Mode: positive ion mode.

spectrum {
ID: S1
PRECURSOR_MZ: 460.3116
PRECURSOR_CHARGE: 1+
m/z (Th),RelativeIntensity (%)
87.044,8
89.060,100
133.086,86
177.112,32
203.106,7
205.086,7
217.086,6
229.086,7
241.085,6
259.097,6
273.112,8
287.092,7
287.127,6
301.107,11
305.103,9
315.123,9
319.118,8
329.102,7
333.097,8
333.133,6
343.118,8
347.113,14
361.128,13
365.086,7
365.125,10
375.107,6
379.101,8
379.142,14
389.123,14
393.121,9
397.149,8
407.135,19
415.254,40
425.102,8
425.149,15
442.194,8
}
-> Ion C20H46NO10+, likely [M+NH4]+ of C20H42O10; structure open. Estimated probability 0.92. It comes off at 3.9 min.
Peaks:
87.044 = C4H7O2+
89.060 = C4H9O2+
133.086 = C6H13O3+
177.112 = C8H17O4+
203.106 = C13H15O2+
205.086 = C12H13O3+
217.086 = C13H13O3+
415.254 = C18H39O10+ (loss of C2H7N)

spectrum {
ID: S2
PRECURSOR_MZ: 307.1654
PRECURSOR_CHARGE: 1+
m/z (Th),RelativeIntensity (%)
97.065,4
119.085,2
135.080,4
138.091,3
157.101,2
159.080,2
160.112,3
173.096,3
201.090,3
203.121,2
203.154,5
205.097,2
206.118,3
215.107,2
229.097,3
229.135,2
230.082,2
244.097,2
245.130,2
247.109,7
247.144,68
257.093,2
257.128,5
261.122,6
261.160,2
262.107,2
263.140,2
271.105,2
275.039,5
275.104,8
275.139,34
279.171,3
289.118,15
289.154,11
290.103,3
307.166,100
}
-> Tentative composition C16H23N2O4+. Estimated probability 0.75. It comes off at 3.6 min.
Peaks:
97.065 = C6H9O+
135.080 = C9H11O+
160.112 = C11H14N+
173.096 = C12H13O+
203.154 = C13H19N2+
206.118 = C12H16NO2+
229.097 = C13H13N2O2+ (loss of C3H10O2)
247.144 = C14H19N2O2+ (loss of C2H4O2)
257.128 = C15H17N2O2+ (loss of CH6O2)
275.139 = C15H19N2O3+ (loss of CH4O)
279.171 = C15H23N2O3+ (loss of CO)
289.154 = C16H21N2O3+ (loss of H2O)
307.166 = C16H23N2O4+ precursor

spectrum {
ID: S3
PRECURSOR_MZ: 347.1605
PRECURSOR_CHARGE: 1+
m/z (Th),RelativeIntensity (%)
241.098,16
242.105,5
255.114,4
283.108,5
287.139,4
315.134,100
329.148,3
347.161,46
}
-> Ion formula C18H23N2O5+; adduct and structure open. Estimated probability 1.00. It comes off at 3.8 min.
Peaks:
241.098 = C14H13N2O2+
255.114 = C15H15N2O2+ (loss of C3H8O3)
283.108 = C16H15N2O3+ (loss of C2H8O2)
287.139 = C16H19N2O3+ (loss of C2H4O2)
315.134 = C17H19N2O4+ (loss of CH4O)
347.161 = C18H23N2O5+ precursor

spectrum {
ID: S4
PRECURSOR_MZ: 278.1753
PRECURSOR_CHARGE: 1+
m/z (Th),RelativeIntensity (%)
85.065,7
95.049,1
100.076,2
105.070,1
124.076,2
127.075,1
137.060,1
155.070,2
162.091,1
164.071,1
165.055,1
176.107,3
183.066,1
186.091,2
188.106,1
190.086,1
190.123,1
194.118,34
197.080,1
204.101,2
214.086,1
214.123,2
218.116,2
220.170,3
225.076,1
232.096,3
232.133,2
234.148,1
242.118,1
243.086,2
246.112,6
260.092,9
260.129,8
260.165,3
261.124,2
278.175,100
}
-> Ion formula C16H24NO3+; adduct and structure open. Estimated probability 0.91. It comes off at 3.4 min.
Peaks:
85.065 = C5H9O+
100.076 = C5H10NO+
124.076 = C7H10NO+
155.070 = C8H11O3+
176.107 = C11H14NO+
194.118 = C11H16NO2+ (loss of C5H8O)
204.101 = C12H14NO2+ (loss of C4H10O)
214.123 = C14H16NO+ (loss of C2H8O2)
220.170 = C14H22NO+ (loss of C2H2O2)
232.133 = C14H18NO2+ (loss of C2H6O)
260.165 = C16H22NO2+ (loss of H2O)
278.175 = C16H24NO3+ precursor

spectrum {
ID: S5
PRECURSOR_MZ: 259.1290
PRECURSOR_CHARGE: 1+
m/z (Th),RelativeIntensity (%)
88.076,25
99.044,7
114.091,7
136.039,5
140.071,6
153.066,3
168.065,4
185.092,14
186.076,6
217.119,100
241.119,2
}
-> Ion C11H19N2O5+, likely [M+H]+ of C11H18N2O5; structure open. Estimated probability 0.91. It comes off at 2.9 min.
Peaks:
88.076 = C4H10NO+
99.044 = C5H7O2+
114.091 = C6H12NO+
136.039 = C7H6NO2+
140.071 = C7H10NO2+
168.065 = C8H10NO3+ (loss of C3H9NO2)
185.092 = C8H13N2O3+ (loss of C3H6O2)
186.076 = C8H12NO4+ (loss of C3H7NO)
217.119 = C9H17N2O4+ (loss of C2H2O)

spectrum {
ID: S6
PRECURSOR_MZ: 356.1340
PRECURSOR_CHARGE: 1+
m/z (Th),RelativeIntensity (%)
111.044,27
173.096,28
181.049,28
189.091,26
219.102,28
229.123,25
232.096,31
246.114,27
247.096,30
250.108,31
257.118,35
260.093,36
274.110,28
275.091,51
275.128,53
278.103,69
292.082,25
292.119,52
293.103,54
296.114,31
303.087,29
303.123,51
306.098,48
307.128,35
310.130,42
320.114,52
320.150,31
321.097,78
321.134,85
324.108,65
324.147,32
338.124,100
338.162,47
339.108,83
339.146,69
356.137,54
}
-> Ion formula C16H22NO8+; adduct and structure open. Estimated probability 0.94. It comes off at 3.6 min.
Peaks:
111.044 = C6H7O2+
173.096 = C12H13O+
181.049 = C9H9O4+
189.091 = C12H13O2+
219.102 = C13H15O3+
229.123 = C15H17O2+
232.096 = C13H14NO3+
247.096 = C14H15O4+
250.108 = C13H16NO4+
275.091 = C15H15O5+ (loss of CH7NO3)
278.103 = C14H16NO5+ (loss of C2H6O3)
292.082 = C14H14NO6+ (loss of C2H8O2)
293.103 = C15H17O6+ (loss of CH5NO2)
303.087 = C16H15O6+ (loss of 2 H2O + NH3)
306.098 = C15H16NO6+ (loss of CH6O2)
321.097 = C16H17O7+ (loss of H2O + NH3)
324.108 = C15H18NO7+ (loss of CH4O)
338.124 = C16H20NO7+ (loss of H2O)
339.108 = C16H19O8+ (loss of NH3)
356.137 = C16H22NO8+ precursor

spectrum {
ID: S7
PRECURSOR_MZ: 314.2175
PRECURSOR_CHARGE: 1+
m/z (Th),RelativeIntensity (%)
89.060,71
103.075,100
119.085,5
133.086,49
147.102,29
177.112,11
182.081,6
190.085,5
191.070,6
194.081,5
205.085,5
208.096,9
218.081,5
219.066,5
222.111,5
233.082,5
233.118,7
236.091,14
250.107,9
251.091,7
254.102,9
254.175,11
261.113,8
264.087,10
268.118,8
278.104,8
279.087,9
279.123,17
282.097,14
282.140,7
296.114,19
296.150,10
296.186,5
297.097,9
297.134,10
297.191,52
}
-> Ion C13H32NO7+, likely [M+NH4]+ of C13H28O7; structure open. Estimated probability 0.98. It comes off at 3.7 min.
Chance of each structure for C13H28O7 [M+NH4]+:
hexaethylene glycol monomethyl ether, COCCOCCOCCOCCOCCOCCO 46%
something else 54%
Peaks:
89.060 = C4H9O2+
103.075 = C5H11O2+
119.085 = C9H11+
133.086 = C6H13O3+
147.102 = C7H15O3+
297.191 = C13H29O7+ (loss of NH3)

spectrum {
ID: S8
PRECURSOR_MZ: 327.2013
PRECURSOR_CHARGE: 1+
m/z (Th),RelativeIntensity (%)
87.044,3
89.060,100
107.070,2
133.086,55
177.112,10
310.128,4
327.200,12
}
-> Ion formula C14H31O8+; adduct and structure open. Estimated probability 1.00. It comes off at 3.3 min.
Peaks:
89.060 = C4H9O2+
133.086 = C6H13O3+
177.112 = C8H17O4+
327.200 = C14H31O8+ precursor

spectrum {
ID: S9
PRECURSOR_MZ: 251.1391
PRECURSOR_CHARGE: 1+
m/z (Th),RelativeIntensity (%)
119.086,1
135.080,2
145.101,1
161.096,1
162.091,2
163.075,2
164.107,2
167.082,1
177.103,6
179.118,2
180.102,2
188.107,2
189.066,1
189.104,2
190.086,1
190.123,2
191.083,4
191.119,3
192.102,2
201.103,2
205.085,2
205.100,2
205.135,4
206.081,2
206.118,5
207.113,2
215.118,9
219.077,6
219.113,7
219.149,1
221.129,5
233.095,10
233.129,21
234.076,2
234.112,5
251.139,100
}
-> Ion formula C13H19N2O3+; adduct and structure open. Estimated probability 0.99. It comes off at 3.1 min.
Peaks:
119.086 = C9H11+
135.080 = C9H11O+
145.101 = C11H13+
161.096 = C11H13O+ (loss of C2H6N2O2)
162.091 = C10H12NO+ (loss of C3H7NO2)
163.075 = C10H11O2+ (loss of C3H8N2O)
164.107 = C10H14NO+ (loss of C3H5NO2)
167.082 = C8H11N2O2+ (loss of C5H8O)
177.103 = C10H13N2O+ (loss of C3H6O2)
179.118 = C10H15N2O+ (loss of C3H4O2)
180.102 = C10H14NO2+ (loss of C3H5NO)
188.107 = C12H14NO+ (loss of CH5NO2)
189.066 = C10H9N2O2+ (loss of C3H10O)
190.086 = C11H12NO2+ (loss of C2H7NO)
190.123 = C12H16NO+ (loss of CH3NO2)
192.102 = C11H14NO2+ (loss of C2H5NO)
201.103 = C12H13N2O+ (loss of CH6O2)
206.081 = C11H12NO3+ (loss of C2H7N)
206.118 = C12H16NO2+ (loss of CH3NO)
207.113 = C11H15N2O2+ (loss of C2H4O)
215.118 = C13H15N2O+ (loss of 2 H2O)
219.113 = C12H15N2O2+ (loss of CH4O)
221.129 = C12H17N2O2+ (loss of CH2O)
233.129 = C13H17N2O2+ (loss of H2O)
234.112 = C13H16NO3+ (loss of NH3)
251.139 = C13H19N2O3+ precursor

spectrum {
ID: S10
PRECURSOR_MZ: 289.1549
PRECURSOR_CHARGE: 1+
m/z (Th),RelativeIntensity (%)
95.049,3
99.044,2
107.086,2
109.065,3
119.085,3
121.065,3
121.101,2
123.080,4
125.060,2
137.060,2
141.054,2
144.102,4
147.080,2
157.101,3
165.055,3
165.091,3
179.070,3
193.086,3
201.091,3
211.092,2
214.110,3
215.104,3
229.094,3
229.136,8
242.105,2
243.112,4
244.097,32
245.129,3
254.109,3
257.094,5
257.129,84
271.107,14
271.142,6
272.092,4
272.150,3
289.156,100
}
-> Tentative composition C16H21N2O3+. Another ion of the same compound would help confirm this. Estimated probability 0.89. It comes off at 3.8 min.
Peaks:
123.080 = C8H11O+
144.102 = C7H14NO2+
193.086 = C11H13O3+ (loss of C5H8N2)
243.112 = C14H15N2O2+ (loss of C2H6O)
244.097 = C14H14NO3+ (loss of C2H7N)
257.129 = C15H17N2O2+ (loss of CH4O)
289.156 = C16H21N2O3+ precursor

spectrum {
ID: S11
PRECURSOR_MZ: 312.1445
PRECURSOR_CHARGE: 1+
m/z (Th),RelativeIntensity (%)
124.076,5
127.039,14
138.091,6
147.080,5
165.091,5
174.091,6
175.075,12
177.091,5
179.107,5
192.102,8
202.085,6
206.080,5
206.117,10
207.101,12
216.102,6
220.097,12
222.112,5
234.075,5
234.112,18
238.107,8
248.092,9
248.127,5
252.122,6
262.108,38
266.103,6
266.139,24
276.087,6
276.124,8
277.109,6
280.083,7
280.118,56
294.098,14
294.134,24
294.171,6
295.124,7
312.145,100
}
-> Ion C15H22NO6+, likely [M+H]+ of C15H21NO6; structure open. Estimated probability 0.79. It comes off at 3.6 min.
Peaks:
124.076 = C7H10NO+
127.039 = C6H7O3+
138.091 = C8H12NO+
147.080 = C10H11O+
165.091 = C10H13O2+
174.091 = C11H12NO+
175.075 = C11H11O2+
177.091 = C11H13O2+
179.107 = C11H15O2+
192.102 = C11H14NO2+
206.117 = C12H16NO2+
207.101 = C12H15O3+
216.102 = C13H14NO2+ (loss of C2H8O4)
220.097 = C12H14NO3+ (loss of C3H8O3)
222.112 = C12H16NO3+ (loss of C3H6O3)
234.075 = C12H12NO4+ (loss of C3H10O2)
234.112 = C13H16NO3+ (loss of C2H6O3)
238.107 = C12H16NO4+ (loss of C3H6O2)
248.092 = C13H14NO4+ (loss of C2H8O2)
248.127 = C14H18NO3+ (loss of CH2O2 + H2O)
262.108 = C14H16NO4+ (loss of CH6O2)
266.103 = C13H16NO5+ (loss of C2H6O)
266.139 = C14H20NO4+ (loss of CH2O2)
276.124 = C15H18NO4+ (loss of 2 H2O)
280.118 = C14H18NO5+ (loss of CH4O)
294.134 = C15H20NO5+ (loss of H2O)
312.145 = C15H22NO6+ precursor

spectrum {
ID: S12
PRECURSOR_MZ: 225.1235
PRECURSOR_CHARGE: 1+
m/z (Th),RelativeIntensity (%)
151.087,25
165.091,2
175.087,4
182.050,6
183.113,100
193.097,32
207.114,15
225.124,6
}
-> Ion C11H17N2O3+, likely [M+H]+ of C11H16N2O3; structure open. Estimated probability 0.88. It comes off at 3.7 min.
Peaks:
151.087 = C8H11N2O+ (loss of C3H6O2)
175.087 = C10H11N2O+ (loss of CH6O2)
183.113 = C9H15N2O2+ (loss of C2H2O)
193.097 = C10H13N2O2+ (loss of CH4O)
207.114 = C11H15N2O2+ (loss of H2O)
225.124 = C11H17N2O3+ precursor

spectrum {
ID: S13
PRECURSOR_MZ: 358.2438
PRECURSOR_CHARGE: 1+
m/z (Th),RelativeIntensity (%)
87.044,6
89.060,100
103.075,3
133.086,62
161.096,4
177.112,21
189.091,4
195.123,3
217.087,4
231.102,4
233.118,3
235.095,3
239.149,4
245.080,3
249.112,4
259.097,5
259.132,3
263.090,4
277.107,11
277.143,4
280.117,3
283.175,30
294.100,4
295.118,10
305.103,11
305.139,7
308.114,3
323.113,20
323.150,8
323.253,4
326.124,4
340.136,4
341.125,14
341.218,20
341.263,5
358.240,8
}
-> Ion C15H36NO8+, likely [M+NH4]+ of C15H32O8; structure open. Class: Organooxygen compounds. Estimated probability 0.98. It comes off at 3.8 min.
Chance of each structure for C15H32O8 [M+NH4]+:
COCCOCCOCCOCCOCCOCCOCCO 8%
OCCCOCCOCCOCCOCCOCCOCCO 5%
something else 87%
Peaks:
87.044 = C4H7O2+
89.060 = C4H9O2+
133.086 = C6H13O3+
177.112 = C8H17O4+
239.149 = C10H23O6+
283.175 = C12H27O7+ (loss of C3H9NO)
341.218 = C15H33O8+ (loss of NH3)
358.240 = C15H36NO8+ precursor

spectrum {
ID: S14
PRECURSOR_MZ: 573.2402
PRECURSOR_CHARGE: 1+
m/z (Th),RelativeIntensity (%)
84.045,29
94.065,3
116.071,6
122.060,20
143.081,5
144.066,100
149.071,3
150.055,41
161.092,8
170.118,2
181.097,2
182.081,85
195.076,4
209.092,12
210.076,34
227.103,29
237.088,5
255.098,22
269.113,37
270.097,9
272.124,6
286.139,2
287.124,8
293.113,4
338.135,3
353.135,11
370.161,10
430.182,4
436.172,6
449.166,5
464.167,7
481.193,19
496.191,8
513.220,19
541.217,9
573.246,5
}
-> Ion formula C24H37N4O12+; adduct and structure open. Estimated probability 0.91. It comes off at 4.1 min.
Peaks:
84.045 = C4H6NO+
116.071 = C5H10NO2+
122.060 = C7H8NO+
143.081 = C6H11N2O2+
144.066 = C6H10NO3+
150.055 = C8H8NO2+
161.092 = C6H13N2O3+
182.081 = C9H12NO3+
195.076 = C9H11N2O3+
209.092 = C10H13N2O3+
210.076 = C10H12NO4+
227.103 = C10H15N2O4+
237.088 = C11H13N2O4+
255.098 = C11H15N2O5+
269.113 = C12H17N2O5+
270.097 = C12H16NO6+
272.124 = C11H18N3O5+
287.124 = C12H19N2O6+
293.113 = C14H17N2O5+
353.135 = C16H21N2O7+
370.161 = C16H24N3O7+
430.182 = C18H28N3O9+
436.172 = C20H26N3O8+
449.166 = C19H29O12+
464.167 = C21H26N3O9+
481.193 = C21H29N4O9+ (loss of C3H8O3)
513.220 = C22H33N4O10+ (loss of C2H4O2)
573.246 = C24H37N4O12+ precursor

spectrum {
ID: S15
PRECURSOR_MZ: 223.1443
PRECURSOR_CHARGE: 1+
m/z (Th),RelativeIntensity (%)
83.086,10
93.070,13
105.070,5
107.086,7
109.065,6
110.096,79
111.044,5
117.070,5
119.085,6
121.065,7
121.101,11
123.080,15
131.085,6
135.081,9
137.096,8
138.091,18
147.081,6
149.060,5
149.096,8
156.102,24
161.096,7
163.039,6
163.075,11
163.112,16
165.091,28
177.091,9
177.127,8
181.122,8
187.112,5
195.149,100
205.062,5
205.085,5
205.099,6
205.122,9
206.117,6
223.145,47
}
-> Tentative composition C12H19N2O2+. Estimated probability 0.71. It comes off at 3.8 min.
Peaks:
83.086 = C6H11+
93.070 = C7H9+
105.070 = C8H9+
107.086 = C8H11+
109.065 = C7H9O+
110.096 = C7H12N+
111.044 = C6H7O2+
117.070 = C9H9+
119.085 = C9H11+
121.065 = C8H9O+
121.101 = C9H13+
123.080 = C8H11O+
131.085 = C10H11+ (loss of C2H8N2O2)
135.081 = C9H11O+ (loss of C3H8N2O)
137.096 = C9H13O+ (loss of C3H6N2O)
138.091 = C8H12NO+ (loss of C4H7NO)
147.081 = C10H11O+ (loss of C2H8N2O)
149.060 = C9H9O2+ (loss of C3H10N2)
149.096 = C10H13O+ (loss of C2H6N2O)
156.102 = C8H14NO2+ (loss of C4H5N)
161.096 = C11H13O+ (loss of CH6N2O)
163.075 = C10H11O2+ (loss of C2H8N2)
163.112 = C11H15O+ (loss of CH4N2O)
165.091 = C10H13O2+ (loss of C2H6N2)
177.091 = C11H13O2+ (loss of CH6N2)
181.122 = C11H17O2+ (loss of CH2N2)
195.149 = C11H19N2O+ (loss of CO)
206.117 = C12H16NO2+ (loss of NH3)
223.145 = C12H19N2O2+ precursor

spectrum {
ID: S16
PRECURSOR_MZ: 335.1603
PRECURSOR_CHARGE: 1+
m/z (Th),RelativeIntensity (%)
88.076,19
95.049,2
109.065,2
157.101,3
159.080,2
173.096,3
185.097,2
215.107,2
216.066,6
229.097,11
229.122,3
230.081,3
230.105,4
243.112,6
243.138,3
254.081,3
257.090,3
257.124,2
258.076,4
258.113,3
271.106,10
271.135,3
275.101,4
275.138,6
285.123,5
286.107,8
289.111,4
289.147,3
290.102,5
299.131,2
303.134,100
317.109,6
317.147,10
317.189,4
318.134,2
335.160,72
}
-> Ion formula C17H23N2O5+; adduct and structure open. Estimated probability 0.90. It comes off at 3.9 min.
Peaks:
88.076 = C4H10NO+
216.066 = C12H10NO3+
229.097 = C13H13N2O2+
285.123 = C16H17N2O3+ (loss of CH6O2)
286.107 = C16H16NO4+ (loss of CH7NO)
290.102 = C15H16NO5+ (loss of C2H7N)
303.134 = C16H19N2O4+ (loss of CH4O)
335.160 = C17H23N2O5+ precursor

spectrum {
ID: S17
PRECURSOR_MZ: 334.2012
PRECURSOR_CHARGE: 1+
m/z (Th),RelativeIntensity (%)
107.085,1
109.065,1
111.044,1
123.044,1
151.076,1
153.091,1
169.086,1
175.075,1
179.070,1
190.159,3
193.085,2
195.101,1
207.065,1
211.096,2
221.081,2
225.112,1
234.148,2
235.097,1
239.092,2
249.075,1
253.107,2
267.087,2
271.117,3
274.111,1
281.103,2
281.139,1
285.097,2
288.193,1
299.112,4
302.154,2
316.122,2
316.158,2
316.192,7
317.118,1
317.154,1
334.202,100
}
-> Ion formula C19H28NO4+; adduct and structure open. Estimated probability 0.97. It comes off at 4.1 min.
Peaks:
107.085 = C8H11+
109.065 = C7H9O+
111.044 = C6H7O2+
123.044 = C7H7O2+
151.076 = C9H11O2+
153.091 = C9H13O2+
169.086 = C9H13O3+
175.075 = C11H11O2+
179.070 = C10H11O3+
190.159 = C13H20N+
193.085 = C11H13O3+
195.101 = C11H15O3+
207.065 = C11H11O4+
211.096 = C11H15O4+
221.081 = C12H13O4+
225.112 = C12H17O4+
234.148 = C14H20NO2+
235.097 = C13H15O4+ (loss of C6H13N)
316.192 = C19H26NO3+ (loss of H2O)
334.202 = C19H28NO4+ precursor

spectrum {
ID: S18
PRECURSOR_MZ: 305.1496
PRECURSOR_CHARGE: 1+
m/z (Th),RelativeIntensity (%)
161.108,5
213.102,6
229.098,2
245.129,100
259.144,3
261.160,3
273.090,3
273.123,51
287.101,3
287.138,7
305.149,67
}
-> Ion C16H21N2O4+, likely [M+H]+ of C16H20N2O4; structure open. Estimated probability 0.88. It comes off at 3.9 min.
Peaks:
161.108 = C10H13N2+
213.102 = C13H13N2O+ (loss of C3H8O3)
245.129 = C14H17N2O2+ (loss of C2H4O2)
273.123 = C15H17N2O3+ (loss of CH4O)
305.149 = C16H21N2O4+ precursor

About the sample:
Source given for the study: environmental samples
Mass spectrometer: Q Exactive
Preparation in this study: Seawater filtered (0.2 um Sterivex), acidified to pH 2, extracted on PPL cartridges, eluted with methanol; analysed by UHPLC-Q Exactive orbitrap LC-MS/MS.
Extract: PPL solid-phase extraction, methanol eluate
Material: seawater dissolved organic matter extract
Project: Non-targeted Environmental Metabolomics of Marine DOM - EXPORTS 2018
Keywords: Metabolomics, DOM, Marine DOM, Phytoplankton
